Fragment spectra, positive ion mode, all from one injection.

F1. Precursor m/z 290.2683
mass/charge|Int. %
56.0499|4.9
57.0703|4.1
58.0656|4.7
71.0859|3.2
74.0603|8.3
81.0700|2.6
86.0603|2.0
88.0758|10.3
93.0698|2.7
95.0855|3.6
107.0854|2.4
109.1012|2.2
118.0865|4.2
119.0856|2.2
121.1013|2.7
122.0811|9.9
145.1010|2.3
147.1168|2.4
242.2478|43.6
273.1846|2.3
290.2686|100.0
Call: Composition C16H36NO3+; not identified further. Class: Organonitrogen compounds. Eluted at 5.1 min.
Assigned peaks: 56.0499 C3H6N+ | 57.0703 C4H9+ | 58.0656 C3H8N+ | 71.0859 C5H11+ | 74.0603 C3H8NO+ | 81.0700 C6H9+ | 86.0603 C4H8NO+ | 88.0758 C4H10NO+ | 93.0698 C7H9+ | 95.0855 C7H11+ | 107.0854 C8H11+ | 109.1012 C8H13+ | 118.0865 C5H12NO2+ | 119.0856 C9H11+ | 121.1013 C9H13+ | 122.0811 C4H12NO3+ | 147.1168 C11H15+ | 242.2478 C15H32NO+ | 290.2686 C16H36NO3+ precursor

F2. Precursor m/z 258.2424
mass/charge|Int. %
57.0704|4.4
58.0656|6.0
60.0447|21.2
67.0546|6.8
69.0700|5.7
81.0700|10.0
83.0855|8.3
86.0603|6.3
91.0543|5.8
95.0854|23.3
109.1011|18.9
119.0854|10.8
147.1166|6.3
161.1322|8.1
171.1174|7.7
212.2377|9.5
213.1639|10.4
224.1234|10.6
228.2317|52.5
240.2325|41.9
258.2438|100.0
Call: Composition C15H32NO2+; not identified further. Eluted at 5.2 min.
Assigned peaks: 57.0704 C4H9+ | 58.0656 C3H8N+ | 60.0447 C2H6NO+ | 67.0546 C5H7+ | 69.0700 C5H9+ | 81.0700 C6H9+ | 83.0855 C6H11+ | 86.0603 C4H8NO+ | 91.0543 C7H7+ | 95.0854 C7H11+ | 109.1011 C8H13+ | 119.0854 C9H11+ | 212.2377 C14H30N+ | 228.2317 C14H30NO+ | 240.2325 C15H30NO+ | 258.2438 C15H32NO2+ precursor

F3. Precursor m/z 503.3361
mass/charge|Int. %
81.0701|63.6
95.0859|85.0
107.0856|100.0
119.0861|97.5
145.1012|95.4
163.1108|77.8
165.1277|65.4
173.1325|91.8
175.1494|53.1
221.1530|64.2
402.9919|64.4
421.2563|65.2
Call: Composition C30H47O6+; not identified further. Eluted at 5.2 min.
Assigned peaks: 81.0701 C6H9+ | 95.0859 C7H11+ | 107.0856 C8H11+ | 119.0861 C9H11+ | 145.1012 C11H13+ | 163.1108 C11H15O+ | 165.1277 C11H17O+ | 173.1325 C13H17+ | 221.1530 C14H21O2+
Possible structures for C30H46O6 [M+H]+ (probability): ilexgeninA, CC1CCC2(C(=O)O)CCC3(C)C(=CCC4C5(C)CCC(O)C(C)(C(=O)O)C5CCC43C)C2C1(C)O 0.15 | Medicagenic acid, CC1(C)CCC2(C(=O)O)CCC3(C)C(=CCC4C5(C)CC(O)C(O)C(C)(C(=O)O)C5CCC43C)C2C1 0.10 | CC1(C(=O)O)CCC2(C)CCC3(C)C(=CC(=O)C4C(C)(CCC(=O)O)C(C(C)(C)O)CCC43C)C2C1 0.03 | something else 0.72

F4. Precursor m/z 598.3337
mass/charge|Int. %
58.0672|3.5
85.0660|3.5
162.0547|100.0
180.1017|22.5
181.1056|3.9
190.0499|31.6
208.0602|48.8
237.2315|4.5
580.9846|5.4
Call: Unknown. Eluted at 5.2 min.

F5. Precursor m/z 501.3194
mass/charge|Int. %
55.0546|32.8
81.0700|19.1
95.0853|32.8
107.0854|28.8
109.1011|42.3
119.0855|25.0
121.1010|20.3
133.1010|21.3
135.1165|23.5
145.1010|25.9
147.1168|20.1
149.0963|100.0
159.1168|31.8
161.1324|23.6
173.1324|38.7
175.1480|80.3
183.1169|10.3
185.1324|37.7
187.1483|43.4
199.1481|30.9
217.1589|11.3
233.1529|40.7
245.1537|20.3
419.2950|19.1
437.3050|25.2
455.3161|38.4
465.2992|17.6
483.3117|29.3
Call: Composition C30H45O6+; not identified further. Class: Prenol lipids. Eluted at 5.4 min.
Assigned peaks: 55.0546 C4H7+ | 81.0700 C6H9+ | 95.0853 C7H11+ | 107.0854 C8H11+ | 109.1011 C8H13+ | 119.0855 C9H11+ | 121.1010 C9H13+ | 133.1010 C10H13+ | 135.1165 C10H15+ | 145.1010 C11H13+ | 147.1168 C11H15+ | 149.0963 C10H13O+ | 159.1168 C12H15+ | 161.1324 C12H17+ | 173.1324 C13H17+ | 175.1480 C13H19+ | 183.1169 C14H15+ | 185.1324 C14H17+ | 187.1483 C14H19+ | 199.1481 C15H19+ | 217.1589 C15H21O+ | 233.1529 C15H21O2+ | 245.1537 C16H21O2+ | 419.2950 C29H39O2+ | 437.3050 C29H41O3+ | 455.3161 C29H43O4+ | 465.2992 C30H41O4+ | 483.3117 C30H43O5+

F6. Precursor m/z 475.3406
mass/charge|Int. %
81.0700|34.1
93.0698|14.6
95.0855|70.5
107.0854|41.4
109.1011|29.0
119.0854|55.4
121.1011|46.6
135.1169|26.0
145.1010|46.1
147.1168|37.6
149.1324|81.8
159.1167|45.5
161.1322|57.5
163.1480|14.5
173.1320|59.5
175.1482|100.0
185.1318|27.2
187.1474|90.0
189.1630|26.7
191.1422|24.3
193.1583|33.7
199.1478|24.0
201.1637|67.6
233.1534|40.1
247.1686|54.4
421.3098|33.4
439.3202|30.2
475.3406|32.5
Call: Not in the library, but it fragments like ilexgeninA (CC1CCC2(C(=O)O)CCC3(C)C(=CCC4C5(C)CCC(O)C(C)(C(=O)O)C5CCC43C)C2C1(C)O) offset by -27.9949 = -CO. 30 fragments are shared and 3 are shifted. That gives C29H46O5 ([M+H]+). The formula is firmer than the structure. Eluted at 5.4 min.
Assigned peaks: 81.0700 C6H9+ | 93.0698 C7H9+ | 95.0855 C7H11+ | 107.0854 C8H11+ | 109.1011 C8H13+ | 119.0854 C9H11+ | 121.1011 C9H13+ | 135.1169 C10H15+ | 145.1010 C11H13+ | 147.1168 C11H15+ | 149.1324 C11H17+ | 159.1167 C12H15+ | 161.1322 C12H17+ | 163.1480 C12H19+ | 173.1320 C13H17+ | 175.1482 C13H19+ | 185.1318 C14H17+ | 187.1474 C14H19+ | 189.1630 C14H21+ | 191.1422 C13H19O+ | 193.1583 C13H21O+ | 199.1478 C15H19+ | 201.1637 C15H21+ | 247.1686 C16H23O2+ | 421.3098 C29H41O2+ | 439.3202 C29H43O3+ | 475.3406 C29H47O5+ precursor

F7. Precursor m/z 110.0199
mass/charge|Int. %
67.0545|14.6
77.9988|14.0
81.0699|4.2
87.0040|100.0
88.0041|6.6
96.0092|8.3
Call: No confident match or formula. Eluted at 5.4 min.

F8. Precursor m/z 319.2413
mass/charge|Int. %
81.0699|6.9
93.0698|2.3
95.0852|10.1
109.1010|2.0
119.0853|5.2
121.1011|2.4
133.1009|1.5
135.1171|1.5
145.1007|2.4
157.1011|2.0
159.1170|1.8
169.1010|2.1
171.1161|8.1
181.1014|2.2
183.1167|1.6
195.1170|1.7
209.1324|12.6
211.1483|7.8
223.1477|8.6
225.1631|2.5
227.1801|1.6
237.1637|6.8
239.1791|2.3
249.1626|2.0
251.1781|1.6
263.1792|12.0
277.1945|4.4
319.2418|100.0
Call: Composition C24H31+; not identified further. Eluted at 5.4 min.
Assigned peaks: 81.0699 C6H9+ | 93.0698 C7H9+ | 95.0852 C7H11+ | 109.1010 C8H13+ | 119.0853 C9H11+ | 121.1011 C9H13+ | 133.1009 C10H13+ | 135.1171 C10H15+ | 145.1007 C11H13+ | 157.1011 C12H13+ | 159.1170 C12H15+ | 169.1010 C13H13+ | 171.1161 C13H15+ | 181.1014 C14H13+ | 183.1167 C14H15+ | 195.1170 C15H15+ | 209.1324 C16H17+ | 211.1483 C16H19+ | 223.1477 C17H19+ | 225.1631 C17H21+ | 227.1801 C17H23+ | 237.1637 C18H21+ | 239.1791 C18H23+ | 263.1792 C20H23+ | 277.1945 C21H25+ | 319.2418 C24H31+ precursor

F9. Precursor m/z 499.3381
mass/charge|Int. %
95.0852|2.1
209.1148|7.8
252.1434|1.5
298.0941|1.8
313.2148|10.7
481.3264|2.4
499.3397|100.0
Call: C29H48NaO5+; most likely C29H48O5 as [M+Na]+. No structure assigned. Class: Steroids and steroid derivatives. Eluted at 5.5 min.
Assigned peaks: 95.0852 C7H11+ | 209.1148 C10H18NaO3+ | 499.3397 C29H48NaO5+ precursor
Possible structures for C29H48O5 [M+Na]+ (probability): CCC1(O)C2C(CC3C4CCC5CC(O)CCC5(C)C4C(O)CC32C)OC12CC(C)C(C)(C)O2 0.12 | CCC1(CC)CCC2(OC3CC4C5CCC6CC(O)CCC6(C)C5C(O)CC4(C)C3C2(C)O)O1 0.07 | CC12CCC(O)CC1CCC1C3CC4OC5(CC(C)(C)C(C)(C)O5)C(C)(O)C4C3(C)CC(O)C12 0.03 | something else 0.78

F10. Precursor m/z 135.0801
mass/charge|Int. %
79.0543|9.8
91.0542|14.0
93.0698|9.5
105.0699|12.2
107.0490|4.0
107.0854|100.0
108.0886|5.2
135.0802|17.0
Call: Composition C9H11O+; not identified further. Class: Benzene and substituted derivatives. Eluted at 5.6 min.
Assigned peaks: 79.0543 C6H7+ | 91.0542 C7H7+ | 93.0698 C7H9+ | 105.0699 C8H9+ | 107.0490 C7H7O+ | 107.0854 C8H11+ | 135.0802 C9H11O+ precursor

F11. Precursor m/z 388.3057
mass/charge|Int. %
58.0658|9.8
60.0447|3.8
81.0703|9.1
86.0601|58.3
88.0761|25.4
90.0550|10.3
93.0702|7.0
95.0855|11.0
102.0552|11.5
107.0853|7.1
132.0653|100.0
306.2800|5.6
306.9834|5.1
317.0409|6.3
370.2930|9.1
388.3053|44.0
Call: C21H42NO5+; most likely C21H41NO5 as [M+H]+. No structure assigned. Eluted at 5.6 min.
Assigned peaks: 58.0658 C3H8N+ | 81.0703 C6H9+ | 86.0601 C4H8NO+ | 88.0761 C4H10NO+ | 90.0550 C3H8NO2+ | 93.0702 C7H9+ | 95.0855 C7H11+ | 102.0552 C4H8NO2+ | 107.0853 C8H11+ | 132.0653 C5H10NO3+ | 306.2800 C20H36NO+ | 388.3053 C21H42NO5+ precursor

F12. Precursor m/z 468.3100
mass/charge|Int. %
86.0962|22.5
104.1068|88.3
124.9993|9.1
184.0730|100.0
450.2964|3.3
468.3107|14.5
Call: [M]+ of LPC 14:0, C22H47NO7P; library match, given at the level the spectrum supports. Branching and the place of the chain on the backbone are not determined. Eluted at 5.6 min.
Assigned peaks: 86.0962 C5H12N+ | 104.1068 C5H14NO+ | 124.9993 C2H6O4P+ | 184.0730 C5H15NO4P+ | 450.2964 C22H45NO6P+ | 468.3107 C22H47NO7P+ precursor

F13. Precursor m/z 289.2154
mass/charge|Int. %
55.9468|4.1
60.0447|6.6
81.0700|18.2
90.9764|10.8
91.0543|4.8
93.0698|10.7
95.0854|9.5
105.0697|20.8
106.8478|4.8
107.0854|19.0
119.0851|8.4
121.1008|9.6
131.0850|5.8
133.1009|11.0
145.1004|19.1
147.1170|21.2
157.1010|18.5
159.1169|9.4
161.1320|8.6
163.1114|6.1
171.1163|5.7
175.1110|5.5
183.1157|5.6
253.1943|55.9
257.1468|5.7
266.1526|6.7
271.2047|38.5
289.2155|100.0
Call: Composition C19H29O2+; not identified further. Eluted at 5.7 min.
Assigned peaks: 81.0700 C6H9+ | 91.0543 C7H7+ | 93.0698 C7H9+ | 95.0854 C7H11+ | 105.0697 C8H9+ | 107.0854 C8H11+ | 119.0851 C9H11+ | 121.1008 C9H13+ | 131.0850 C10H11+ | 133.1009 C10H13+ | 145.1004 C11H13+ | 147.1170 C11H15+ | 157.1010 C12H13+ | 159.1169 C12H15+ | 161.1320 C12H17+ | 163.1114 C11H15O+ | 171.1163 C13H15+ | 175.1110 C12H15O+ | 253.1943 C19H25+ | 271.2047 C19H27O+ | 289.2155 C19H29O2+ precursor

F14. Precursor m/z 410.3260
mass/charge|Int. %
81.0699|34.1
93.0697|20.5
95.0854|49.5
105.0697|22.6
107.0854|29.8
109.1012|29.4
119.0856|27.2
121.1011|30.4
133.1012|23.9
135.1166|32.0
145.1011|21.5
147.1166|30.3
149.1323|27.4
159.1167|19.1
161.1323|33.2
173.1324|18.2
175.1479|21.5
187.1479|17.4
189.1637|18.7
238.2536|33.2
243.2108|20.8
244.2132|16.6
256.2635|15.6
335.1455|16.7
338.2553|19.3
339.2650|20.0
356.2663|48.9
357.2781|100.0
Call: Composition C24H44NO4+; not identified further. Class: Steroids and steroid derivatives. Eluted at 5.8 min.
Assigned peaks: 81.0699 C6H9+ | 93.0697 C7H9+ | 95.0854 C7H11+ | 105.0697 C8H9+ | 107.0854 C8H11+ | 109.1012 C8H13+ | 119.0856 C9H11+ | 121.1011 C9H13+ | 133.1012 C10H13+ | 135.1166 C10H15+ | 145.1011 C11H13+ | 147.1166 C11H15+ | 149.1323 C11H17+ | 159.1167 C12H15+ | 161.1323 C12H17+ | 173.1324 C13H17+ | 175.1479 C13H19+ | 187.1479 C14H19+ | 189.1637 C14H21+ | 238.2536 C16H32N+ | 256.2635 C16H34NO+ | 357.2781 C24H37O2+

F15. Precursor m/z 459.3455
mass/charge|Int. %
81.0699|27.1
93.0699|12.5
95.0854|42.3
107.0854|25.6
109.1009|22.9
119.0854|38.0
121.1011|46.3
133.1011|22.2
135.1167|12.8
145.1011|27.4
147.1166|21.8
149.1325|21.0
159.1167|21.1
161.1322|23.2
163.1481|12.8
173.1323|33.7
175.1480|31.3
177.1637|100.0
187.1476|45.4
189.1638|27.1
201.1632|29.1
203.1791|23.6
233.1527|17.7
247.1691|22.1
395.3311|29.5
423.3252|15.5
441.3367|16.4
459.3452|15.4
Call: C29H47O4+; most likely C29H46O4 as [M+H]+. No structure assigned. Class: Prenol lipids. Eluted at 5.8 min.
Assigned peaks: 81.0699 C6H9+ | 93.0699 C7H9+ | 95.0854 C7H11+ | 107.0854 C8H11+ | 109.1009 C8H13+ | 119.0854 C9H11+ | 121.1011 C9H13+ | 133.1011 C10H13+ | 135.1167 C10H15+ | 145.1011 C11H13+ | 147.1166 C11H15+ | 149.1325 C11H17+ | 159.1167 C12H15+ | 161.1322 C12H17+ | 163.1481 C12H19+ | 173.1323 C13H17+ | 175.1480 C13H19+ | 177.1637 C13H21+ | 187.1476 C14H19+ | 189.1638 C14H21+ | 201.1632 C15H21+ | 203.1791 C15H23+ | 233.1527 C15H21O2+ | 247.1691 C16H23O2+ | 395.3311 C28H43O+ | 423.3252 C29H43O2+ | 441.3367 C29H45O3+ | 459.3452 C29H47O4+ precursor

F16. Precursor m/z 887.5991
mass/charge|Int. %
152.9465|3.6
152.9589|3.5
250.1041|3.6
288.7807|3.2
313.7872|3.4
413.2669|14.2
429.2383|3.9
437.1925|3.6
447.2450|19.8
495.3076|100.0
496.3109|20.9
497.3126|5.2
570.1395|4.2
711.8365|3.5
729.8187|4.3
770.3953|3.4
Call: No annotation. Eluted at 5.8 min.

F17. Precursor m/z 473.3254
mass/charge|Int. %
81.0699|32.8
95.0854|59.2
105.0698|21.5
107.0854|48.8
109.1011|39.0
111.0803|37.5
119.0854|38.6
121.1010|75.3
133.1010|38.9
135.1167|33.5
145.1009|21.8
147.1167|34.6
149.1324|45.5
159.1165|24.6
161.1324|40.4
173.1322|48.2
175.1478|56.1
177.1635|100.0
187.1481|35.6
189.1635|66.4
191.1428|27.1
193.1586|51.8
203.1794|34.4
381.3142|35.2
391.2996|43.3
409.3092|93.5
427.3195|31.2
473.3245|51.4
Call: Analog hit: Platanic acid | CC(=O)C1CCC2(C(=O)O)CCC3(C)C(CCC4C5(C)CCC(O)C(C)(C)C5CCC43C)C12 | [M+H]+ | delta +13.9793 | +O -H2. 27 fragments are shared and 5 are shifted. That gives C29H44O5 ([M+H]+). Treat the relationship as a lead only. Eluted at 5.8 min.
Assigned peaks: 81.0699 C6H9+ | 95.0854 C7H11+ | 105.0698 C8H9+ | 107.0854 C8H11+ | 109.1011 C8H13+ | 119.0854 C9H11+ | 121.1010 C9H13+ | 133.1010 C10H13+ | 135.1167 C10H15+ | 145.1009 C11H13+ | 147.1167 C11H15+ | 149.1324 C11H17+ | 159.1165 C12H15+ | 161.1324 C12H17+ | 173.1322 C13H17+ | 175.1478 C13H19+ | 177.1635 C13H21+ | 187.1481 C14H19+ | 189.1635 C14H21+ | 191.1428 C13H19O+ | 203.1794 C15H23+ | 391.2996 C28H39O+ | 409.3092 C28H41O2+ | 427.3195 C28H43O3+ | 473.3245 C29H45O5+ precursor

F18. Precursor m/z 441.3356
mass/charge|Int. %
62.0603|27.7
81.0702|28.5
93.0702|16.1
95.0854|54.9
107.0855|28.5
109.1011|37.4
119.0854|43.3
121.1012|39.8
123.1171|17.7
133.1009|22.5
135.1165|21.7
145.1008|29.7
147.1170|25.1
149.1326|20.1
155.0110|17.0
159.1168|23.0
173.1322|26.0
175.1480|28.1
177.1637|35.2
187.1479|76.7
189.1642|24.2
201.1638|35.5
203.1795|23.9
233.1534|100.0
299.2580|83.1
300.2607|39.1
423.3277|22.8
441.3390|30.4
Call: Composition C29H45O3+; not identified further. Eluted at 5.9 min.
Assigned peaks: 81.0702 C6H9+ | 93.0702 C7H9+ | 95.0854 C7H11+ | 107.0855 C8H11+ | 109.1011 C8H13+ | 119.0854 C9H11+ | 121.1012 C9H13+ | 123.1171 C9H15+ | 133.1009 C10H13+ | 135.1165 C10H15+ | 145.1008 C11H13+ | 147.1170 C11H15+ | 149.1326 C11H17+ | 159.1168 C12H15+ | 173.1322 C13H17+ | 175.1480 C13H19+ | 177.1637 C13H21+ | 187.1479 C14H19+ | 189.1642 C14H21+ | 201.1638 C15H21+ | 203.1795 C15H23+ | 233.1534 C15H21O2+ | 299.2580 C18H35O3+ | 441.3390 C29H45O3+ precursor
Possible structures for C29H44O3 [M+H]+ (probability): Akebonic Acid, C=C1CCC2(C(=O)O)CCC3(C)C(=CCC4C5(C)CCC(O)C(C)(C)C5CCC43C)C2C1 0.12 | something else 0.88

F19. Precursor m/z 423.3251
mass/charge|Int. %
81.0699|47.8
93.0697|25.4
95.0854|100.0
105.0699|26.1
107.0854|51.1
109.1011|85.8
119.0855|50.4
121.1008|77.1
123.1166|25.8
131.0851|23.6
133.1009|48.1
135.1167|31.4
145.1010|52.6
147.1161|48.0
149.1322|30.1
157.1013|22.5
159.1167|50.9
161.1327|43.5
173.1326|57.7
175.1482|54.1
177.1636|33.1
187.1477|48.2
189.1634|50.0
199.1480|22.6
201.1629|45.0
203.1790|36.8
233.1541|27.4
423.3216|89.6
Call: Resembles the [M+H-H2O]+ spectrum of Ursolic acid (CC1CCC2(C(=O)O)CCC3(C)C(=CCC4C5(C)CCC(O)C(C)(C)C5CCC43C)C2C1C, m/z 439.3571); the precursor differs by -CH4. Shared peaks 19, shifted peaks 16. Ion formula C29H43O2+. Treat the relationship as a lead only. Co-elutes with F18, which gives this ion as a fragment: possibly formed in the source. Eluted at 5.9 min.
Assigned peaks: 81.0699 C6H9+ | 93.0697 C7H9+ | 95.0854 C7H11+ | 105.0699 C8H9+ | 107.0854 C8H11+ | 109.1011 C8H13+ | 119.0855 C9H11+ | 121.1008 C9H13+ | 123.1166 C9H15+ | 131.0851 C10H11+ | 133.1009 C10H13+ | 135.1167 C10H15+ | 145.1010 C11H13+ | 147.1161 C11H15+ | 149.1322 C11H17+ | 157.1013 C12H13+ | 159.1167 C12H15+ | 161.1327 C12H17+ | 173.1326 C13H17+ | 175.1482 C13H19+ | 177.1636 C13H21+ | 187.1477 C14H19+ | 189.1634 C14H21+ | 199.1480 C15H19+ | 201.1629 C15H21+ | 203.1790 C15H23+ | 233.1541 C15H21O2+ | 423.3216 C29H43O2+ precursor

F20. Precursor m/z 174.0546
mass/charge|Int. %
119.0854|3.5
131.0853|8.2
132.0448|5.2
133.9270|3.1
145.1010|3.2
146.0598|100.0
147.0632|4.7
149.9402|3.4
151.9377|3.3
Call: Composition C10H8NO2+; not identified further. Eluted at 5.9 min.
Assigned peaks: 132.0448 C8H6NO+ | 146.0598 C9H8NO+
Possible structures (probability): (2-oxo-2,3-dihydro-1H-indol-3-yl)acetic acid, O=C(O)CC1C(O)=Nc2ccccc21 as [M+H-H2O]+ 0.26 | N-Phenylmaleimide, O=C1C=CC(=O)N1c1ccccc1 as [M+H]+ 0.04 | something else 0.70

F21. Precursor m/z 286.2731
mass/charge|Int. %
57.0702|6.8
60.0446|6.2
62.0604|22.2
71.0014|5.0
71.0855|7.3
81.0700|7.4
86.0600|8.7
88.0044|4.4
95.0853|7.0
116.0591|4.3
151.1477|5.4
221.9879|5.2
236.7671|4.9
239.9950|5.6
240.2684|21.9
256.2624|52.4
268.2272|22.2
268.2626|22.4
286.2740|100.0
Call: Lipid: NAE 15:0 (C17H35NO2, [M+H]+). Branching and the place of the chain on the backbone are not determined. Eluted at 5.9 min.
Assigned peaks: 57.0702 C4H9+ | 60.0446 C2H6NO+ | 62.0604 C2H8NO+ | 71.0855 C5H11+ | 81.0700 C6H9+ | 86.0600 C4H8NO+ | 95.0853 C7H11+ | 151.1477 C11H19+ | 240.2684 C16H34N+ | 256.2624 C16H34NO+ | 268.2626 C17H34NO+ | 286.2740 C17H36NO2+ precursor

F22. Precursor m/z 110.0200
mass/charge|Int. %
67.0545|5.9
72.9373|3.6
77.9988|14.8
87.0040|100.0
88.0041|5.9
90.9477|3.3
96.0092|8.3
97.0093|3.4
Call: No confident match or formula. Eluted at 5.9 min.

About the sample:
Species: Mus musculus
Instrument: Q Exactive
Time: pre sleep deprivation
Strain: C57BL/6N
Method: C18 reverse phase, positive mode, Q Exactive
Latitude and longitude as deposited: 42.06 N, 87.67 W
Sleep: sleep deprivation
Extract: methanol-water (1:1)
Material: stool
Treatment: MV
Dataset: ONR Primary - Stool
